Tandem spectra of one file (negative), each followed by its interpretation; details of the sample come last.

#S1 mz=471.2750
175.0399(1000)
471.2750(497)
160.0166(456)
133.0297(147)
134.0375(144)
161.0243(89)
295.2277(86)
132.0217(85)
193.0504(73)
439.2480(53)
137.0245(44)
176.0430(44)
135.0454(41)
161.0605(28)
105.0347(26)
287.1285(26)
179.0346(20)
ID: Ion C28H39O6-, likely [M-H]- of C28H40O6; structure open. CE 27.5.
Assigned peaks: 133.0297 C8H5O2-; 134.0375 C8H6O2-•; 135.0454 C8H7O2-; 137.0245 C7H5O3-; 161.0243 C9H5O3-; 175.0399 C10H7O3-; 193.0504 C10H9O4-; 295.2277 C18H31O3-; 471.2750 C28H39O6- precursor
Ranked candidates for C28H40O6 [M-H]-: COc1cc(C=CC(=O)OCCCCCC=CCC=CCCCCCCCC(=O)O)ccc1O (in silico) (0.11); COc1cc(C=CC(=O)OC(C)CCCC=CCC=CCCCCCCCC(=O)O)ccc1O (in silico) (0.04); other (0.85)

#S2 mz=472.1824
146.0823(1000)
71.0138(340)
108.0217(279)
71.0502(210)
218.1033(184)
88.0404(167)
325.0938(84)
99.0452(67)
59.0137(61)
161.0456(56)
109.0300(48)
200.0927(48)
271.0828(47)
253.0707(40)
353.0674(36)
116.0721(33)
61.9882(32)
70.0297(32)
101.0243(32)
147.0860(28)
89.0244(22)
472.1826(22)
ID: Ion formula probably C21H30NO11-. CE 27.5.
Assigned peaks: 59.0137 C2H3O2-; 71.0138 C3H3O2-; 71.0502 C4H7O-; 88.0404 C3H6NO2-; 99.0452 C5H7O2-; 108.0217 C6H4O2-•; 109.0300 C6H5O2-; 146.0823 C6H12NO3-; 161.0456 C6H9O5-; 200.0927 C9H14NO4-; 218.1033 C9H16NO5-; 271.0828 C12H15O7-; 325.0938 C15H17O8-; 472.1826 C21H30NO11- precursor

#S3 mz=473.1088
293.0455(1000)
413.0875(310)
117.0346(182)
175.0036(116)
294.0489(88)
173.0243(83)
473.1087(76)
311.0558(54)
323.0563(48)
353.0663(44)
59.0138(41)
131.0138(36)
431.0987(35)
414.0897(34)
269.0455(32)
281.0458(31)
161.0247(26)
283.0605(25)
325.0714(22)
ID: The ion is C23H21O11-. Class: Flavonoids. CE 27.5.
Assigned peaks: 59.0138 C2H3O2-; 117.0346 C8H5O-; 293.0455 C17H9O5-; 323.0563 C18H11O6-; 473.1087 C23H21O11- precursor

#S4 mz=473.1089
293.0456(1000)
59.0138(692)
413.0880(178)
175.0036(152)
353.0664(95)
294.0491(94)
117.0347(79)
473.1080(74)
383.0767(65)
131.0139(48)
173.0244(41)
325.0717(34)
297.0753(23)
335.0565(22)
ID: The ion is C23H21O11-. CE 27.5.
Assigned peaks: 59.0138 C2H3O2-; 117.0347 C8H5O-; 293.0456 C17H9O5-; 413.0880 C21H17O9- (C2H4O2 lost); 473.1080 C23H21O11- precursor

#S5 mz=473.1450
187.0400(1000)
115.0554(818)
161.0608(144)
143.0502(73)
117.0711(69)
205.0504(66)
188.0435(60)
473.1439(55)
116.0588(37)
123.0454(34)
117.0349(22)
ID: Ion C24H25O10-, likely [M-H]- of C24H26O10; structure open. CE 27.5.
Assigned peaks: 115.0554 C9H7-; 117.0711 C9H9-; 143.0502 C10H7O-; 161.0608 C10H9O2-; 187.0400 C11H7O3-; 205.0504 C11H9O4-; 473.1439 C24H25O10- precursor

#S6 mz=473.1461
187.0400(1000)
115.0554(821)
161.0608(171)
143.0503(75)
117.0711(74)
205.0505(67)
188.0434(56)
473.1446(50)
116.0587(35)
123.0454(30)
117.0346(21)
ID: Ion C24H25O10-, likely [M-H]- of C24H26O10; structure open. CE 27.5.
Assigned peaks: 115.0554 C9H7-; 117.0711 C9H9-; 143.0503 C10H7O-; 161.0608 C10H9O2-; 187.0400 C11H7O3-; 205.0505 C11H9O4-; 473.1446 C24H25O10- precursor

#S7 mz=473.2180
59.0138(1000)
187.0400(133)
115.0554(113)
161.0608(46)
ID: Ion formula probably C26H33O8-. CE 27.5.
Assigned peaks: 59.0138 C2H3O2-; 115.0554 C9H7-; 161.0608 C10H9O2-; 187.0400 C11H7O3-
Ranked candidates for C24H30O6 [M+CH3COO]-: CC(=O)OCC(=O)C1(O)C(C)CC2C3CCC4=CC(=O)C=CC4(C)C3C(=O)CC21C (0.13); other (0.87)

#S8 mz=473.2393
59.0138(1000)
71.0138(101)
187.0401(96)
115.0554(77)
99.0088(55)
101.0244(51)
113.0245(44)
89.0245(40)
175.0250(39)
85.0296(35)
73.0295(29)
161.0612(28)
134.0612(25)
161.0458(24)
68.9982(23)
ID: Ion C23H37O10-, likely [M-H]- of C23H38O10; structure open. Class: Prenol lipids. CE 27.5.
Assigned peaks: 59.0138 C2H3O2-; 71.0138 C3H3O2-; 89.0245 C3H5O3-; 99.0088 C4H3O3-; 101.0244 C4H5O3-; 113.0245 C5H5O3-; 115.0554 C9H7-; 187.0401 C11H7O3-

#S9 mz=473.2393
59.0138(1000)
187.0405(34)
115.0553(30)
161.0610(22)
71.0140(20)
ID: Ion formula probably C23H37O10-. CE 27.5.
Assigned peaks: 59.0138 C2H3O2-

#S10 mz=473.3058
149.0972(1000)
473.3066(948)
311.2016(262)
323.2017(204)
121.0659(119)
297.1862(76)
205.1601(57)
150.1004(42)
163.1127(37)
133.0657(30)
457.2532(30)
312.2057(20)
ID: The ion is C32H41O3-. Class: Benzene and substituted derivatives. CE 27.5.
Assigned peaks: 121.0659 C8H9O-; 149.0972 C10H13O-; 205.1601 C14H21O-; 297.1862 C20H25O2-; 311.2016 C21H27O2-; 323.2017 C22H27O2-; 473.3066 C32H41O3- precursor

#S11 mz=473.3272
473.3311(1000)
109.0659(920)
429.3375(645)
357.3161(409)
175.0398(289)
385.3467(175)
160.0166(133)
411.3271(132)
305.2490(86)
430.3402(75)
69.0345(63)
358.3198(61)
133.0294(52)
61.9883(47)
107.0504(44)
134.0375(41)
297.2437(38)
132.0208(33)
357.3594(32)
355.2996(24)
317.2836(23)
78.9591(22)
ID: Ion C29H45O5-, likely [M-H]- of C29H46O5; structure open. CE 27.5.
Assigned peaks: 69.0345 C4H5O-; 107.0504 C7H7O-; 109.0659 C7H9O-; 133.0294 C8H5O2-; 175.0398 C10H7O3-; 297.2437 C18H33O3-; 305.2490 C20H33O2-; 357.3161 C25H41O-; 411.3271 C28H43O2- (CH2O3 lost); 429.3375 C28H45O3- (CO2 lost); 473.3311 C29H45O5- precursor

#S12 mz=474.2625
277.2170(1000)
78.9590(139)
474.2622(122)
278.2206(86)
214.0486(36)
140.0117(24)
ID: [M-H]- of LPE 18:3, C23H42NO7P (rule-based lipid annotation). CE 27.5.
Assigned peaks: 78.9590 O3P-; 474.2622 C23H41NO7P- precursor

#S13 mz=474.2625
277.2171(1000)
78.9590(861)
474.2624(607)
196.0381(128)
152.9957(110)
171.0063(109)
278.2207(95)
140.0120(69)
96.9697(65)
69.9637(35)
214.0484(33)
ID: [M-H]- of LPE 18:3, C23H42NO7P (rule-based lipid annotation). CE 27.5.
Assigned peaks: 78.9590 O3P-; 96.9697 H2O4P-; 140.0120 C2H7NO4P-; 152.9957 C3H6O5P-; 171.0063 C3H8O6P-; 196.0381 C5H11NO5P-; 277.2171 C18H29O2-; 474.2624 C23H41NO7P- precursor

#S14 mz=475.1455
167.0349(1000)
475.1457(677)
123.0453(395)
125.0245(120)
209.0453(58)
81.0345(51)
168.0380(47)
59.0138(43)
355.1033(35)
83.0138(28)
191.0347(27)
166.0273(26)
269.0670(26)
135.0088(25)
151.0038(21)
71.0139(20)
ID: Ion C20H27O13-, likely [M-H]- of C20H28O13; structure open. Class: Organooxygen compounds. CE 27.5.
Assigned peaks: 59.0138 C2H3O2-; 81.0345 C5H5O-; 123.0453 C7H7O2-; 125.0245 C6H5O3-; 167.0349 C8H7O4-; 209.0453 C10H9O5-; 475.1457 C20H27O13- precursor
Ranked candidates for C20H28O13 [M-H]-: CC(=O)c1c(O)cc(OC2OC(CO)C(O)C(O)C2OC2OC(C)C(O)C(O)C2O)cc1O (0.30); other (0.70)

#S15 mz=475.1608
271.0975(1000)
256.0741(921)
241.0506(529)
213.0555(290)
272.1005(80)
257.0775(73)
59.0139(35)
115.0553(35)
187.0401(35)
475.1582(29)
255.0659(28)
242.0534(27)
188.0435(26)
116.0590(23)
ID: Ion C24H27O10-, likely [M-H]- of C24H28O10; structure open. CE 27.5.
Assigned peaks: 213.0555 C13H9O3-; 241.0506 C14H9O4-; 256.0741 C15H12O4-•; 271.0975 C16H15O4-; 475.1582 C24H27O10- precursor

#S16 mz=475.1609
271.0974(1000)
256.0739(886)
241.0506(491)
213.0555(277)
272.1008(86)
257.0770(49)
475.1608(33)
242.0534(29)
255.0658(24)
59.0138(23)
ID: Ion C24H27O10-, likely [M-H]- of C24H28O10; structure open. CE 27.5.
Assigned peaks: 213.0555 C13H9O3-; 241.0506 C14H9O4-; 256.0739 C15H12O4-•; 271.0974 C16H15O4-; 475.1608 C24H27O10- precursor

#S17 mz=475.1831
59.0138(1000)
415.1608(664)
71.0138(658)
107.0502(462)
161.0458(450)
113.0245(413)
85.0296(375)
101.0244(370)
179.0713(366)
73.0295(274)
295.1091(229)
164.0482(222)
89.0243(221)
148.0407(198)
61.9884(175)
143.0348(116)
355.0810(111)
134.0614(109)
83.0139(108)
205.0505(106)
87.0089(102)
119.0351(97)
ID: The ion is C21H31O12-. CE 27.5.
Assigned peaks: 59.0138 C2H3O2-; 71.0138 C3H3O2-; 73.0295 C3H5O2-; 83.0139 C4H3O2-; 85.0296 C4H5O2-; 87.0089 C3H3O3-; 89.0243 C3H5O3-; 101.0244 C4H5O3-; 107.0502 C7H7O-; 113.0245 C5H5O3-; 119.0351 C4H7O4-; 143.0348 C6H7O4-; 161.0458 C6H9O5-; 164.0482 C9H8O3-•; 179.0713 C10H11O3-; 205.0505 C11H9O4-; 415.1608 C19H27O10- (C2H4O2 lost)

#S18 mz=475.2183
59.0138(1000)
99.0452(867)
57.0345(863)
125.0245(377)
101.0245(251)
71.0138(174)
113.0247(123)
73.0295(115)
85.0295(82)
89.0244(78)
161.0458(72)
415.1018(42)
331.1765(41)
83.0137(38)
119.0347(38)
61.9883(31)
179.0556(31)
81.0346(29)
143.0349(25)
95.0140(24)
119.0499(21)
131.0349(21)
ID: Ion C22H35O11-, likely [M-H]- of C22H36O11; structure open. Class: Saccharolipids. CE 27.5.
Assigned peaks: 57.0345 C3H5O-; 59.0138 C2H3O2-; 71.0138 C3H3O2-; 73.0295 C3H5O2-; 85.0295 C4H5O2-; 89.0244 C3H5O3-; 99.0452 C5H7O2-; 101.0245 C4H5O3-; 113.0247 C5H5O3-; 125.0245 C6H5O3-; 161.0458 C6H9O5-; 331.1765 C16H27O7-

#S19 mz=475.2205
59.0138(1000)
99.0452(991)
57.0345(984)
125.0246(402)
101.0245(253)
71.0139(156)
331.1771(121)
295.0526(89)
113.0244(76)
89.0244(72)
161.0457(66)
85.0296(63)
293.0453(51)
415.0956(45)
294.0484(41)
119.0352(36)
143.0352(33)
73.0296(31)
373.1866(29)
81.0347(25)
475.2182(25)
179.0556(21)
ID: Ion C22H35O11-, likely [M-H]- of C22H36O11; structure open. Class: Saccharolipids. CE 27.5.
Assigned peaks: 57.0345 C3H5O-; 59.0138 C2H3O2-; 71.0139 C3H3O2-; 85.0296 C4H5O2-; 89.0244 C3H5O3-; 99.0452 C5H7O2-; 101.0245 C4H5O3-; 113.0244 C5H5O3-; 125.0246 C6H5O3-; 161.0457 C6H9O5-; 331.1771 C16H27O7-; 475.2182 C22H35O11- precursor

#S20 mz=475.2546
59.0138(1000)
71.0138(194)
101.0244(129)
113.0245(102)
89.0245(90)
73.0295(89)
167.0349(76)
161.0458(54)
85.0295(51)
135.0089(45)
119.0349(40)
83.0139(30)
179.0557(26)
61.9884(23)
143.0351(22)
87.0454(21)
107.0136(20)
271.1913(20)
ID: The ion is C23H39O10-. CE 27.5.
Assigned peaks: 59.0138 C2H3O2-; 71.0138 C3H3O2-; 73.0295 C3H5O2-; 85.0295 C4H5O2-; 89.0245 C3H5O3-; 101.0244 C4H5O3-; 113.0245 C5H5O3-; 119.0349 C4H7O4-; 161.0458 C6H9O5-; 167.0349 C8H7O4-

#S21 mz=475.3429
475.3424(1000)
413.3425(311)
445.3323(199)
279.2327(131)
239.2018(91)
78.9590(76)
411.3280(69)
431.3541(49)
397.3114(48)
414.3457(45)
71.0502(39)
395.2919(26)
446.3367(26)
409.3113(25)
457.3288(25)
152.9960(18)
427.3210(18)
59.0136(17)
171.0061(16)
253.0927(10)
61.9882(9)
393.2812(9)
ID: Ion C29H47O5-, likely [M-H]- of C29H48O5; structure open. CE 27.5.
Assigned peaks: 59.0136 C2H3O2-; 71.0502 C4H7O-; 239.2018 C15H27O2-; 397.3114 C27H41O2- (C2H6O3 lost); 409.3113 C28H41O2- (CH6O3 lost); 411.3280 C28H43O2- (CH2O2 + H2O lost); 413.3425 C28H45O2- (CH2O3 lost); 431.3541 C28H47O3- (CO2 lost); 445.3323 C28H45O4- (CH2O lost); 475.3424 C29H47O5- precursor

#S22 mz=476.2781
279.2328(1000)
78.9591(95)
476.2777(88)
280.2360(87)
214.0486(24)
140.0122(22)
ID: lysophosphatidylethanolamine; LPE 18:2; C23H44NO7P; [M-H]-. Double-bond position and branching are not determined. CE 27.5.
Assigned peaks: 78.9591 O3P-; 279.2328 C18H31O2-; 476.2777 C23H43NO7P- precursor

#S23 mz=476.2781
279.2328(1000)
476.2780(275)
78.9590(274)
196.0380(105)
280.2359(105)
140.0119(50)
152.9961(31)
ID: lysophosphatidylethanolamine; LPE 18:2; C23H44NO7P; [M-H]-. CE 27.5.
Assigned peaks: 78.9590 O3P-; 140.0119 C2H7NO4P-; 196.0380 C5H11NO5P-; 279.2328 C18H31O2-; 476.2780 C23H43NO7P- precursor

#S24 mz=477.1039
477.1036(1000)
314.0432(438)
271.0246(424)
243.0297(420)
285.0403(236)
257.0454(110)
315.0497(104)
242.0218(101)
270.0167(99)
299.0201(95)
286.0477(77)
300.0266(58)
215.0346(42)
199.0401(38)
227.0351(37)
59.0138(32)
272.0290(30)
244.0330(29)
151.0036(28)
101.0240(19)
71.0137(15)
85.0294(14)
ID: Isorhamnetin-3-O-glucoside, C22H22O12, [M-H]-, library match (level 2). SMILES COc1cc(-c2oc3cc(O)cc(O)c3c(=O)c2OC2OC(CO)C(O)C(O)C2O)ccc1O Stereochemistry is not determined. CE 27.5.
Assigned peaks: 199.0401 C12H7O3-; 215.0346 C12H7O4-; 227.0351 C13H7O4-; 243.0297 C13H7O5-; 257.0454 C14H9O5-; 285.0403 C15H9O6-; 314.0432 C16H10O7-•; 477.1036 C22H21O12- precursor

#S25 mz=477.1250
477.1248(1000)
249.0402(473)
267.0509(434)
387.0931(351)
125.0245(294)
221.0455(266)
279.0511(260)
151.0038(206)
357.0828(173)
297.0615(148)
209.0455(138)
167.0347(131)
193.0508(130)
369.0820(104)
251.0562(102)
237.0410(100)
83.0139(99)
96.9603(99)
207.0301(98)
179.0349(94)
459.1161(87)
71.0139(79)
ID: The ion is C19H25O14-. Class: Organooxygen compounds. CE 27.5.
Assigned peaks: 71.0139 C3H3O2-; 83.0139 C4H3O2-; 125.0245 C6H5O3-; 167.0347 C8H7O4-; 179.0349 C9H7O4-; 193.0508 C10H9O4-; 207.0301 C10H7O5-; 209.0455 C10H9O5-; 221.0455 C11H9O5-; 237.0410 C11H9O6-; 249.0402 C12H9O6-; 251.0562 C12H11O6-; 267.0509 C12H11O7-; 279.0511 C13H11O7-; 297.0615 C13H13O8-; 357.0828 C15H17O10-; 387.0931 C16H19O11- (C3H6O3 lost); 459.1161 C19H23O13- (H2O lost); 477.1248 C19H25O14- precursor

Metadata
Organism listed for the study: Arundina graminifolia
Acquired on: Q Exactive
Study: Reference metabolome of Arundina graminifolia, several tissues, redundant spectra removed
